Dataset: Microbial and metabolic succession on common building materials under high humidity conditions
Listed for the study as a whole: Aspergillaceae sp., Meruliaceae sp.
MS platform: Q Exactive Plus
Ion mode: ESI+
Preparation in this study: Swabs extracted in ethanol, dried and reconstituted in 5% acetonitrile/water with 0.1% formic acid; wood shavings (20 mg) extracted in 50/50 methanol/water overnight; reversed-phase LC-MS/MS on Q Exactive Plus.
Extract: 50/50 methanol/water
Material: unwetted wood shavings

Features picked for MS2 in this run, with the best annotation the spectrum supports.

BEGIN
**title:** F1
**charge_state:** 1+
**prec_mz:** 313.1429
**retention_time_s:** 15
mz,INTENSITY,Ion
84.9595,38,
91.0541,999,C7H7+
92.0572,36,
149.0232,446,C8H5O3+ (C11H16O lost)
150.0269,24,
174.8998,101,
202.8948,102,
220.9049,11,
230.8897,140,
248.9005,39,
END
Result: [M+H]+ of C19H20O4: Benzyl butyl phthalate, CCCCOC(=O)c1ccccc1C(=O)OCc1ccccc1, or an isomer much like it. Class: Benzene and substituted derivatives. Confidence 0.98.
Chance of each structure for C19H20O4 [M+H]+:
- Benzyl butyl phthalate, CCCCOC(=O)c1ccccc1C(=O)OCc1ccccc1: 0.47
- something else: 0.53

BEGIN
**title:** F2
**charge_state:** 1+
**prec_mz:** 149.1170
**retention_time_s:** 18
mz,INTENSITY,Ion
59.0493,564,C3H7O+ (C4H10O2 lost)
72.9371,121,
73.0647,999,C4H9O+ (C3H8O2 lost)
89.9398,134,
90.9030,91,
104.0086,106,
105.0328,51,
112.9556,49,
113.9635,246,
121.0282,179,
122.0191,90,
130.9663,234,
131.9296,200,
132.0034,295,
END
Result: C7H17O3+; most likely C7H16O3 as [M+H]+. No structure assigned. Class: Organooxygen compounds. Confidence 0.97.

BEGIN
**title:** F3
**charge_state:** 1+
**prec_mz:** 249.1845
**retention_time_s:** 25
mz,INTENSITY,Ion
118.0776,264,C9H10+•
130.9790,51,
133.0649,40,
133.1013,40,C10H13+ (C6H12O2 lost)
144.9946,139,
160.1246,94,
161.0959,999,C11H13O+ (C5H12O lost)
162.0990,79,
176.1193,50,
203.0363,137,
206.9169,43,
208.9124,86,
221.0468,98,
226.9230,73,
END
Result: The ion is C16H25O2+. Possibly formed in the source. Confidence 0.98.

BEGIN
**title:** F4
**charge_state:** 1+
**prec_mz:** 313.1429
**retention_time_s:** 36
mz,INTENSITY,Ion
84.9596,25,
91.0541,999,C7H7+
92.0575,40,
149.0231,458,C8H5O3+ (C11H16O lost)
150.0267,23,
174.8997,56,
202.8948,81,
220.9052,10,
230.8897,107,
248.9003,23,
END
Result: [M+H]+ of C19H20O4: Benzyl butyl phthalate, CCCCOC(=O)c1ccccc1C(=O)OCc1ccccc1, or an isomer much like it. Class: Benzene and substituted derivatives. Confidence 0.97.
Chance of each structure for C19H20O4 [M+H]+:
- Benzyl butyl phthalate, CCCCOC(=O)c1ccccc1C(=O)OCc1ccccc1: 0.47
- something else: 0.53

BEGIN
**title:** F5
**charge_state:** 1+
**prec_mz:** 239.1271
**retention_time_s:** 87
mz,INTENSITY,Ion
59.0493,253,C3H7O+ (C10H12O3 lost)
73.0281,71,C3H5O2+ (C10H14O2 lost)
85.0280,189,C4H5O2+ (C9H14O2 lost)
91.0540,62,C7H7+ (C6H12O4 lost)
97.0280,51,C5H5O2+ (C8H14O2 lost)
103.0752,56,C5H11O2+ (C8H8O2 lost)
105.0334,999,C7H5O+ (C6H14O3 lost)
119.0855,60,C9H11+ (C4H8O4 lost)
149.0595,46,C9H9O2+ (C4H10O2 lost)
163.0749,839,C10H11O2+ (C3H8O2 lost)
174.9695,115,
186.9691,55,
198.9693,149,
234.9897,167,
END
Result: C13H19O4+; most likely C13H18O4 as [M+H]+. No structure assigned. Confidence 0.95.
Chance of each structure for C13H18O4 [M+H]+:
- 2-[2-(2-methoxyethoxy)ethoxy]-1-phenylethanone, COCCOCCOCC(=O)c1ccccc1: 0.14
- 1-(2-hydroxypropoxy)propan-2-yl benzoate, CC(O)COCC(C)OC(=O)c1ccccc1: 0.09
- something else: 0.77

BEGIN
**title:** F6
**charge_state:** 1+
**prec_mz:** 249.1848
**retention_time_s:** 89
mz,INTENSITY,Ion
73.0283,68,C3H5O2+ (C13H20 lost)
85.0284,166,C4H5O2+ (C12H20 lost)
97.0284,78,C5H5O2+ (C11H20 lost)
118.0776,255,C9H10+•
127.0391,47,
160.1245,79,
161.0959,999,C11H13O+ (C5H12O lost)
162.0995,58,
174.9685,210,
176.1197,50,
176.9692,62,
198.9689,51,
216.9801,55,
234.9900,94,
END
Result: The ion is C16H25O2+. Possibly formed in the source. Confidence 0.98.

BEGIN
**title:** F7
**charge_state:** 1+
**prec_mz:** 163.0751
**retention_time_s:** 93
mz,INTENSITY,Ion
55.0543,172,C4H7+ (C6H4O2 lost)
57.0701,266,
69.0335,577,C4H5O+ (C6H6O lost)
81.0333,200,C5H5O+ (C5H6O lost)
84.9596,523,
85.0283,999,C4H5O2+ (C6H6 lost)
89.0596,376,
97.0283,240,C5H5O2+ (C5H6 lost)
99.0441,216,C5H7O2+ (C5H4 lost)
101.9643,186,
105.0334,964,C7H5O+ (C3H6O lost)
121.0648,447,C8H9O+ (C2H2O lost)
145.0645,819,C10H9O+ (H2O lost)
163.0751,851,C10H11O2+ (precursor)
END
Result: The ion is C10H11O2+. Possibly formed in the source. Confidence 0.92.

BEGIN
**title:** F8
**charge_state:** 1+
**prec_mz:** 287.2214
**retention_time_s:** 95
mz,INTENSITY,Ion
51.9343,44,
57.0337,54,C3H5O+
62.9996,63,
69.0699,999,C5H9+
83.0853,48,C6H11+
98.9841,94,
107.0487,68,C7H7O+ (C9H24O3 lost)
111.1166,734,C8H15+ (C8H16O4 lost)
119.0852,392,C9H11+ (C7H20O4 lost)
124.9989,69,
135.0805,137,C9H11O+ (C7H20O3 lost)
160.9765,99,
247.0077,57,
END
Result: 2,2,4-Trimethyl-1,3-pentadienol diisobutyrate, CC(C)C(=O)OCC(C)(C)C(OC(=O)C(C)C)C(C)C; C16H30O4, [M+H]+. No standard was run. Class: Carboxylic acids and derivatives. Confidence 0.95.
Chance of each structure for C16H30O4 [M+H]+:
- 2,2,4-Trimethyl-1,3-pentadienol diisobutyrate, CC(C)C(=O)OCC(C)(C)C(OC(=O)C(C)C)C(C)C: 0.95
- something else: 0.05

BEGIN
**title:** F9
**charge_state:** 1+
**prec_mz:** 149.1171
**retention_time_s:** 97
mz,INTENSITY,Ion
59.0494,554,C3H7O+ (C4H10O2 lost)
73.0648,999,C4H9O+ (C3H8O2 lost)
74.0598,50,
84.9595,75,
89.9399,113,
93.0334,62,
104.0087,93,
105.0332,98,
113.9402,49,
113.9637,59,
121.0283,334,
122.0189,70,
130.9663,123,
132.0035,222,
END
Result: C7H17O3+; most likely C7H16O3 as [M+H]+. No structure assigned. Confidence 0.98.

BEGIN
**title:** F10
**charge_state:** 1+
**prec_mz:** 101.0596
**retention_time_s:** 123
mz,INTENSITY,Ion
55.0545,719,C4H7+ (CH2O2 lost)
56.9650,491,
58.0290,173,
58.0652,107,
59.0493,339,C3H7O+ (C2H2O lost)
59.0604,100,
61.0075,215,
69.0334,147,C4H5O+ (CH4O lost)
70.0125,201,
74.0599,122,
74.0964,212,
83.0491,999,C5H7O+ (H2O lost)
83.0854,250,
101.0596,455,C5H9O2+ (precursor)
END
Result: The ion is C5H9O2+. Possibly formed in the source. Confidence 1.00.

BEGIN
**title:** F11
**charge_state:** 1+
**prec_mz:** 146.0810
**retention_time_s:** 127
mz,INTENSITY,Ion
69.0335,98,C4H5O+ (C2H7NO2 lost)
73.0647,51,C4H9O+ (C2H3NO2 lost)
75.0260,54,
82.0650,141,C5H8N+ (CH2O2 + H2O lost)
85.0283,85,C4H5O2+ (C2H7NO lost)
96.9610,143,
100.0755,894,C5H10NO+ (CH2O2 lost)
101.0597,51,C5H9O2+ (CH3NO lost)
104.0086,92,
105.9538,90,
122.0190,101,
124.0148,91,
128.9508,141,
146.0809,999,C6H12NO3+ (precursor)
END
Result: C6H12NO3+; most likely C6H11NO3 as [M+H]+. No structure assigned. Confidence 0.93.

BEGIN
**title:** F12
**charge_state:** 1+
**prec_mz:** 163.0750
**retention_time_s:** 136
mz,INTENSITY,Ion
55.0545,245,C4H7+ (C6H4O2 lost)
57.0700,326,
73.0282,75,C3H5O2+ (C7H6 lost)
75.0261,124,
84.9595,619,
89.0595,464,
100.9564,150,
101.9643,121,
105.0334,819,C7H5O+ (C3H6O lost)
117.0699,213,C9H9+ (CH2O2 lost)
121.0647,593,C8H9O+ (C2H2O lost)
131.0492,259,C9H7O+ (CH4O lost)
145.0646,830,C10H9O+ (H2O lost)
163.0749,999,C10H11O2+ (precursor)
END
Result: The ion is C10H11O2+. Possibly formed in the source. Confidence 1.00.

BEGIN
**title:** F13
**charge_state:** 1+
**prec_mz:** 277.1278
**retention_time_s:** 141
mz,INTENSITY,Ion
87.0075,12,C3H3O3+ (C9H18O4 lost)
105.0179,33,C3H5O4+ (C9H16O3 lost)
111.0074,45,C5H3O3+ (C7H18O4 lost)
115.0388,243,C5H7O3+ (C7H14O4 lost)
129.0180,224,C5H5O4+ (C7H16O3 lost)
133.0493,59,C5H9O4+ (C7H12O3 lost)
139.0024,43,
157.0493,999,C7H9O4+ (C5H12O3 lost)
158.0528,53,
185.0445,16,
189.0211,14,
195.9115,15,
213.9224,14,
236.0443,41,
END
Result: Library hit: Triethyl citrate; C12H20O7; [M+H]+; CCOC(=O)CC(O)(CC(=O)OCC)C(=O)OCC. Stereochemistry is not determined.

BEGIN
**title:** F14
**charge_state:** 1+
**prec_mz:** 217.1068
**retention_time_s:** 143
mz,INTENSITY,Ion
69.0700,184,C5H9+ (C5H8O5 lost)
83.0492,244,C5H7O+ (C5H10O4 lost)
101.0595,123,C5H9O2+ (C5H8O3 lost)
111.0440,521,C6H7O2+ (C4H10O3 lost)
111.1170,136,C8H15+ (C2H2O5 lost)
128.9505,63,
129.0700,68,
135.9258,62,
155.0701,999,C8H11O3+ (C2H6O2 lost)
158.9741,64,
173.0808,958,C8H13O4+ (C2H4O lost)
176.9843,65,
199.0967,99,C10H15O4+ (H2O lost)
217.1067,607,C10H17O5+ (precursor)
END
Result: The ion is C10H17O5+. Confidence 0.99.

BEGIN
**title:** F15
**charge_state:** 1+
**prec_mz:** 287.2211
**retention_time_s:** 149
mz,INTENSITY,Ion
69.0698,999,C5H9+
83.0856,56,C6H11+
91.0539,62,C7H7+ (C9H24O4 lost)
98.9840,59,
107.0489,93,C7H7O+ (C9H24O3 lost)
111.1167,720,C8H15+ (C8H16O4 lost)
113.1224,60,
119.0855,347,C9H11+ (C7H20O4 lost)
124.9999,67,
135.0802,71,C9H11O+ (C7H20O3 lost)
END
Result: 2,2,4-Trimethyl-1,3-pentadienol diisobutyrate, CC(C)C(=O)OCC(C)(C)C(OC(=O)C(C)C)C(C)C; C16H30O4, [M+H]+. No standard was run. Class: Carboxylic acids and derivatives. Confidence 0.95.
Chance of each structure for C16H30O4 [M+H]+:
- 2,2,4-Trimethyl-1,3-pentadienol diisobutyrate, CC(C)C(=O)OCC(C)(C)C(OC(=O)C(C)C)C(C)C: 0.95
- something else: 0.05

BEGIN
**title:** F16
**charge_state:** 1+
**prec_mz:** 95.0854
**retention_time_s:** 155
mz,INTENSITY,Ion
55.0543,69,C4H7+ (C3H4 lost)
62.0238,152,
67.0544,908,C5H7+ (C2H4 lost)
68.0493,130,
79.0419,116,
93.0700,170,
95.0855,999,C7H11+ (precursor)
END
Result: The ion is C7H11+. Possibly formed in the source. Confidence 0.99.

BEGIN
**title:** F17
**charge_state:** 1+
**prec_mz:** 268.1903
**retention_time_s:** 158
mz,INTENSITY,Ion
57.0701,39,
58.8873,31,
98.9840,336,
161.0965,61,
163.0753,50,
177.0912,662,
195.1013,999,C11H15O3+ (C4H11N lost)
END
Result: The ion is C15H26NO3+. Confidence 0.99.

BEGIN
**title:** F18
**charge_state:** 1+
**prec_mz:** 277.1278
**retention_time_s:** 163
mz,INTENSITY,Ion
87.0075,19,C3H3O3+ (C9H18O4 lost)
105.0182,19,C3H5O4+ (C9H16O3 lost)
111.0075,64,C5H3O3+ (C7H18O4 lost)
115.0389,314,C5H7O3+ (C7H14O4 lost)
129.0180,220,C5H5O4+ (C7H16O3 lost)
133.0495,60,C5H9O4+ (C7H12O3 lost)
139.0024,49,
157.0493,999,C7H9O4+ (C5H12O3 lost)
158.0523,17,
189.0207,51,
195.9118,42,
213.9223,46,
235.8716,16,
236.0443,19,
END
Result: Neutral formula C12H20O7 ([M+H]+); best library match Triethyl citrate, SMILES CCOC(=O)CC(O)(CC(=O)OCC)C(=O)OCC. Stereochemistry is not determined.

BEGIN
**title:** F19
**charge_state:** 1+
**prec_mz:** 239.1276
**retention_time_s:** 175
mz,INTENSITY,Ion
59.0493,251,C3H7O+ (C10H12O3 lost)
74.0723,25,
81.0698,36,
87.0688,24,
89.0595,35,
91.0540,42,C7H7+ (C6H12O4 lost)
101.0584,24,
103.0752,52,C5H11O2+ (C8H8O2 lost)
105.0333,999,C7H5O+ (C6H14O3 lost)
162.9685,52,
163.0750,742,C10H11O2+ (C3H8O2 lost)
END
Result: C13H19O4+; most likely C13H18O4 as [M+H]+. No structure assigned. Confidence 0.99.
Chance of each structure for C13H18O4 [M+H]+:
- 2-[2-(2-methoxyethoxy)ethoxy]-1-phenylethanone, COCCOCCOCC(=O)c1ccccc1: 0.14
- 1-(2-hydroxypropoxy)propan-2-yl benzoate, CC(O)COCC(C)OC(=O)c1ccccc1: 0.09
- something else: 0.77

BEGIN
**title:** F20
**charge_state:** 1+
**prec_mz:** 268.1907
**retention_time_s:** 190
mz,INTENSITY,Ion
89.0592,66,
98.9839,341,
128.0070,71,
177.0906,492,
178.0941,93,
195.1015,999,C11H15O3+ (C4H11N lost)
196.1039,72,
207.1467,69,
END
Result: The ion is C15H26NO3+. Confidence 0.99.
